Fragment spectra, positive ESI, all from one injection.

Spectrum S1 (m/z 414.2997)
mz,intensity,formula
414.3017,999,C26H40NO3+ (precursor)
339.2688,506,C24H35O+ loss of C2H5NO2
321.2571,465,C24H33+ loss of C2H7NO3
215.1796,477,C16H23+ loss of C10H17NO3
201.1638,547,C15H21+
175.1481,287,C13H19+
161.1324,281,C12H17+
159.1170,303,C12H15+
158.0812,397,C7H12NO3+
76.0395,766,C2H6NO2+
Composition C26H40NO3+; not identified further. Likely class: Steroids and steroid derivatives. May be an in-source fragment. Estimated probability 1.00. It comes off at 5.1 min.

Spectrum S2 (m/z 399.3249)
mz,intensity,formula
399.3241,303,C27H43O2+ (precursor)
382.3178,159,
381.3154,999,C27H41O+ loss of H2O
227.1794,149,C17H23+ loss of C10H20O2
213.1636,160,C16H21+ loss of C11H22O2
159.1167,200,C12H15+
145.1012,270,C11H13+
109.1012,299,C8H13+
95.0854,175,C7H11+
81.0699,174,C6H9+
Composition C27H43O2+; not identified further. Likely class: Steroids and steroid derivatives. Estimated probability 1.00. It comes off at 5.1 min.

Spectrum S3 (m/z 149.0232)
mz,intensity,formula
149.0234,999,C8H5O3+ (precursor)
144.9825,17,
126.9721,24,
122.0193,92,
121.0404,22,
121.0283,153,C7H5O2+ loss of CO
105.0335,298,C7H5O+ loss of CO2
99.0031,19,
93.0697,27,
65.0388,47,C5H5+ loss of C3O3
Composition C8H5O3+; not identified further. Estimated probability 0.99. It comes off at 5.1 min.

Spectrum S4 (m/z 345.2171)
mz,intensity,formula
345.2173,988,C20H29N2O3+ (precursor)
286.1989,113,
285.1956,999,C18H25N2O+ loss of C2H4O2
284.2003,316,C19H26NO+ loss of CH3NO2
219.0765,153,C11H11N2O3+ loss of C9H18
206.0684,138,C10H10N2O3+•
162.0194,72,
161.0708,75,C9H9N2O+ loss of C11H20O2
147.0551,261,C8H7N2O+ loss of C12H22O2
146.0601,198,C9H8NO+ loss of C11H21NO2
Ion C20H29N2O3+, likely [M+H]+ of C20H28N2O3; structure open. Estimated probability 0.86. It comes off at 5.1 min.

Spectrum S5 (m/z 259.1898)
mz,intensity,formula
242.2480,749,
225.1323,727,
223.1689,554,C14H23O2+ loss of 2 H2O
187.1479,539,C14H19+ loss of H8O4
109.1014,745,C8H13+ loss of C6H14O4
107.0854,503,C8H11+ loss of C6H16O4
98.0058,452,
95.0855,999,C7H11+ loss of C7H16O4
81.0700,747,C6H9+ loss of C8H18O4
60.0448,778,
Composition C14H27O4+; not identified further. Estimated probability 0.97. It comes off at 5.1 min.
Possible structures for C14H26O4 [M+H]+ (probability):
- Tetradecanedioic acid, O=C(O)CCCCCCCCCCCCC(=O)O (36%)
- not listed (64%)

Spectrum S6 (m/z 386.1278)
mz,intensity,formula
386.1281,999,C18H20N5O3S+ (precursor)
320.1500,40,
293.0706,46,C12H13N4O3S+ loss of C6H7N
231.1237,240,C12H15N4O+ loss of C6H5NO2S
230.1159,202,C12H14N4O+•
229.1083,413,C12H13N4O+ loss of C6H7NO2S
215.0936,33,C11H11N4O+ loss of C7H9NO2S
162.0194,45,
156.0112,90,C6H6NO2S+
108.0443,58,C6H6NO+
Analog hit: Sulfapyrazole | Cc1cc(NS(=O)(=O)c2ccc(N)cc2)n(-c2ccccc2)n1 | [M+H]+ | delta +57.0215 | +C2H3NO. Ion C18H20N5O3S+, neutral C18H19N5O3S. Treat the relationship as a lead only. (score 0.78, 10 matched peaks). It comes off at 5.1 min.

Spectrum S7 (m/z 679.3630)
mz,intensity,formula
509.2755,571,C28H37N4O5+ loss of C8H14N2S
465.2858,779,
448.2593,999,
361.1911,382,
214.1186,506,C9H16N3O3+
197.0920,344,C9H13N2O3+
131.0855,315,C10H11+
127.0502,732,C5H7N2O2+
100.0756,433,C5H10NO+
91.0542,303,C7H7+
Ion C36H51N6O5S+, likely [M+H]+ of C36H50N6O5S; structure open. Estimated probability 0.94. It comes off at 5.1 min.
Possible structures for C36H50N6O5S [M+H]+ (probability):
- CC(C)c1nc(CN(C)C(=O)NC(CCN2CCOCC2)C(=O)NC(CCC(Cc2ccccc2)NC(=O)O)Cc2ccccc2)cs1 (45%)
- not listed (55%)

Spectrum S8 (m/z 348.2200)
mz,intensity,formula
331.1936,679,C17H31O4S+ loss of NH3
227.2006,333,C14H27O2+ loss of C3H7NO2S
209.1900,999,C14H25O+ loss of C3H9NO3S
199.1514,428,C12H23S+ loss of C5H11NO4
191.1794,900,C14H23+ loss of C3H11NO4S
135.1168,470,C10H15+
121.1012,359,C9H13+
97.1012,356,C7H13+
83.0856,360,C6H11+
69.0702,457,C5H9+
Composition C17H34NO4S+; not identified further. Estimated probability 0.99. It comes off at 5.2 min.

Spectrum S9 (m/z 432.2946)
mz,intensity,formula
415.2691,346,C22H39O7+ loss of NH3
221.1537,532,C14H21O2+
177.1277,314,C12H17O+
177.1123,208,C8H17O4+
165.0913,307,C10H13O2+
133.0859,592,C6H13O3+
133.0648,267,C9H9O+
121.0647,409,C8H9O+
89.0597,999,C4H9O2+
57.0704,265,C4H9+
Ion C22H42NO7+, likely [M+NH4]+ of C22H38O7; structure open. Likely class: Benzene and substituted derivatives. Estimated probability 0.98. It comes off at 5.3 min.
Possible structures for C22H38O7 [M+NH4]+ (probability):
- CC(C)(C)c1ccc(OCCOCCOCCOCCOCCOCCO)cc1 (in silico) (20%)
- not listed (80%)

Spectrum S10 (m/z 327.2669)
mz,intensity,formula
327.2684,999,C23H35O+ (precursor)
309.2572,496,C23H33+ loss of H2O
215.1797,170,C16H23+ loss of C7H12O
201.1640,166,C15H21+ loss of C8H14O
161.1327,478,C12H17+ loss of C11H18O
149.1326,155,C11H17+ loss of C12H18O
147.1168,271,C11H15+ loss of C12H20O
146.0580,118,
98.9842,445,
95.0855,101,C7H11+
Composition C23H35O+; not identified further. Estimated probability 0.91. It comes off at 5.3 min.

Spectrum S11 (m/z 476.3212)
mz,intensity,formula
459.2945,211,C24H43O8+ loss of NH3
221.1540,516,C14H21O2+
177.1275,336,C12H17O+
177.1121,164,C8H17O4+
165.0909,182,C10H13O2+
147.0804,177,C10H11O+
133.0859,661,C6H13O3+
121.0648,366,C8H9O+
89.0597,999,C4H9O2+
57.0704,285,C4H9+
Ion C24H46NO8+, likely [M+NH4]+ of C24H42O8; structure open. Estimated probability 0.98. It comes off at 5.3 min.
Possible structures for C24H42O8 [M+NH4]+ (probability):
- CC(C)(C)c1ccc(OCCOCCOCCOCCOCCOCCOCCO)cc1 (in silico) (12%)
- CCC(C)c1ccc(OCCOCCOCCOCCOCCOCCOCCO)cc1 (in silico) (3%)
- not listed (85%)

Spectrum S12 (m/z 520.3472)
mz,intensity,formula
221.1540,471,C14H21O2+
177.1277,330,C12H17O+
177.1122,153,C8H17O4+
165.0912,162,C10H13O2+
147.0805,155,C10H11O+
133.0859,693,C6H13O3+
121.0648,315,C8H9O+
89.0597,999,C4H9O2+
87.0441,138,C4H7O2+
57.0704,342,C4H9+
Ion C26H50NO9+, likely [M+NH4]+ of C26H46O9; structure open. Estimated probability 0.99. It comes off at 5.3 min.

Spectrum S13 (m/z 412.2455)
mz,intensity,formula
351.1942,51,C16H32O6P+ loss of C2H7NO
272.2303,83,
271.2263,999,C16H31O3+ loss of C2H8NO4P
240.2328,84,C15H30NO+ loss of C3H9O6P
109.1012,50,C8H13+
98.0059,124,
95.0856,63,C7H11+
71.0858,52,C5H11+
62.0605,192,C2H8NO+
57.0703,68,C4H9+
[M+H]+ of LPE 13:0, C18H38NO7P (rule-based lipid annotation). It comes off at 5.3 min.

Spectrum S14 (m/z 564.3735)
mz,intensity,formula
221.1538,458,C14H21O2+
177.1275,334,C12H17O+
177.1120,190,C8H17O4+
165.0910,137,C10H13O2+
147.0804,159,C10H11O+
133.0858,655,C6H13O3+
121.0647,295,C8H9O+
89.0597,999,C4H9O2+
87.0441,177,C4H7O2+
57.0703,305,C4H9+
Ion C28H54NO10+, likely [M+NH4]+ of C28H50O10; structure open. Estimated probability 0.98. It comes off at 5.3 min.
Possible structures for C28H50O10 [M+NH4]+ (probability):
- CC(C)(C)c1ccc(OCCOCCOCCOCCOCCOCCOCCOCCOCCO)cc1 (in silico) (14%)
- not listed (86%)

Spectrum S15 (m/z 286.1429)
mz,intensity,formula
286.1433,650,C17H20NO3+ (precursor)
202.0579,57,
201.0546,999,C12H9O3+ loss of C5H11N
173.0598,38,C11H9O2+ loss of C6H11NO
171.0442,51,C11H7O2+ loss of C6H13NO
143.0491,49,C10H7O+ loss of C7H13NO2
135.0440,182,C8H7O2+ loss of C9H13NO
115.0541,31,C9H7+ loss of C8H13NO3
112.0756,76,C6H10NO+ loss of C11H10O2
69.0702,33,C5H9+
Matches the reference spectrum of Piperine. Formula C17H19NO3, ion [M+H]+, structure O=C(C=CC=Cc1ccc2c(c1)OCO2)N1CCCCC1. It comes off at 5.3 min.

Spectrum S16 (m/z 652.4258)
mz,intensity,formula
221.1542,334,C14H21O2+
177.1276,319,C12H17O+
177.1122,151,C8H17O4+
165.0907,91,C10H13O2+
147.0804,152,C10H11O+
133.0859,633,C6H13O3+
121.0648,248,C8H9O+
89.0597,999,C4H9O2+
87.0441,236,C4H7O2+
57.0704,315,C4H9+
Ion C32H62NO12+, likely [M+NH4]+ of C32H58O12; structure open. Estimated probability 0.97. It comes off at 5.3 min.
Possible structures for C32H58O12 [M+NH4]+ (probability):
- CC(C)(C)c1ccc(OCCOCCOCCOCCOCCOCCOCCOCCOCCOCCOCCO)cc1 (in silico) (22%)
- not listed (78%)

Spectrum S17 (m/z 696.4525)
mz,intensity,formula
221.1543,327,C14H21O2+
177.1276,315,C12H17O+
177.1121,176,C8H17O4+
165.0908,99,C10H13O2+
147.0804,163,C10H11O+
133.0859,684,C6H13O3+
121.0649,285,C8H9O+
89.0597,999,C4H9O2+
87.0441,288,C4H7O2+
57.0704,260,C4H9+
Ion C34H66NO13+, likely [M+NH4]+ of C34H62O13; structure open. Estimated probability 0.97. It comes off at 5.4 min.
Possible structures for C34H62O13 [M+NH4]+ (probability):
- CC(C)(C)c1ccc(OCCOCCOCCOCCOCCOCCOCCOCCOCCOCCOCCOCCO)cc1 (in silico) (19%)
- Cc1ccc(C(C)C)c(OCCOCCOCCOCCOCCOCCOCCOCCOCCOCCOCCOCCO)c1 (4%)
- not listed (77%)

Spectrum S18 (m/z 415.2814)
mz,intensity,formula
415.2815,999,C24H40NaO4+ (precursor)
397.2698,64,C24H38NaO3+ loss of H2O
357.2791,357,C24H37O2+ loss of H3NaO2
147.1164,76,C11H15+
135.1171,91,C10H15+
133.0860,85,
121.0648,113,C8H9O+
109.1013,71,C8H13+
95.0855,104,C7H11+
89.0597,151,
Ion C24H40NaO4+, likely [M+Na]+ of C24H40O4; structure open. Estimated probability 1.00. It comes off at 5.4 min.
Possible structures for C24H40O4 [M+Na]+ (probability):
- Deoxycholic acid, CC(CCC(=O)O)C1CCC2C3CCC4CC(O)CCC4(C)C3CC(O)C12C (28%)
- CC(CCC(=O)O)C1CC(O)C2C3CCC4CC(O)CCC4(C)C3CCC12C (9%)
- 11beta,12beta-Dihydroxy-5beta-cholan-24-oic Acid, CC(CCC(=O)O)C1CCC2C3CCC4CCCCC4(C)C3C(O)C(O)C12C (8%)
- Isodeoxycholic acid, CC(CCC(=O)O)C1CCC2C3C(O)CC4CCCCC4(C)C3CC(O)C12C (8%)
- CC(CCC(=O)O)C1CCC2C3CCC4CC(O)CCC4(C)C3C(O)CC12C (8%)
- not listed (39%)

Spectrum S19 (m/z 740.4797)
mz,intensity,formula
221.1540,272,C14H21O2+
177.1274,282,C12H17O+
177.1120,148,C8H17O4+
147.0801,178,C10H11O+
133.0858,601,C6H13O3+
131.0706,112,C6H11O3+
121.0646,213,C8H9O+
89.0597,999,C4H9O2+
87.0441,323,C4H7O2+
57.0703,289,C4H9+
Ion C36H70NO14+, likely [M+NH4]+ of C36H66O14; structure open. Estimated probability 0.93. It comes off at 5.4 min.
Possible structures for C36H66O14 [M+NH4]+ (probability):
- CC(C)(C)c1ccc(OCCOCCOCCOCCOCCOCCOCCOCCOCCOCCOCCOCCOCCO)cc1 (in silico) (16%)
- CCCCc1ccc(OCCOCCOCCOCCOCCOCCOCCOCCOCCOCCOCCOCCOCCO)cc1 (7%)
- not listed (77%)

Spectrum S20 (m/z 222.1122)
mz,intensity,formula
222.1128,999,C12H16NO3+ (precursor)
203.1429,121,
178.1227,593,C11H16NO+ loss of CO2
163.0393,195,C9H7O3+ loss of C3H9N
161.1324,182,
149.0236,259,C8H5O3+ loss of C4H11N
135.0438,130,C8H7O2+ loss of C4H9NO
119.0491,557,C8H7O+ loss of C4H9NO2
91.0543,151,C7H7+ loss of C5H9NO3
58.0656,397,C3H8N+ loss of C9H8O3
Composition C12H16NO3+; not identified further. Estimated probability 1.00. It comes off at 5.4 min.
Possible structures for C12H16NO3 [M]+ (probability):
- C[N+](C)(C)CC(=O)c1ccc(C(=O)O)cc1 (in silico) (9%)
- C[N+](C)(C)C(C(=O)O)C(=O)c1ccccc1 (in silico) (7%)
- not listed (84%)

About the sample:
Sample origin: Homo sapiens
Acquired on: Q Exactive
Material: stool
Method: C18 RP UHPLC positive, Q Exactive
Treatment: stored in buffer
Project: Neurogerm Core buffer-stored samples.
